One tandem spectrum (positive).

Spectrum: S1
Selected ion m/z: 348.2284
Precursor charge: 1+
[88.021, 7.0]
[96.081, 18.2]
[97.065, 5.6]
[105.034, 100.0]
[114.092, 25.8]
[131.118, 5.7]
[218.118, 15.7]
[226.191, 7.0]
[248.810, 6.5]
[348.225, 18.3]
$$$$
Tentative composition C19H30N3O3+. (p = 0.59). Retention time: 306 s.
Fragment ions: 96.081 C6H10N+; 97.065 C6H9O+; 105.034 C7H5O+; 114.092 C6H12NO+; 131.118 C6H15N2O+; 218.118 C13H16NO2+; 226.191 C12H24N3O+; 348.225 C19H30N3O3+ precursor

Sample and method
Source given for the study: environmental samples
Mass spectrometer: Q Exactive
Preparation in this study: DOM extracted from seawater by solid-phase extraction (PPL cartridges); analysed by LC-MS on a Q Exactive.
Extract: solid-phase extraction (PPL)
Material: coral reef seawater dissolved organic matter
Method: Q Exactive LC-MS
Setting: coral reef
Study: DOM - Curacao Coral Reef
Tags: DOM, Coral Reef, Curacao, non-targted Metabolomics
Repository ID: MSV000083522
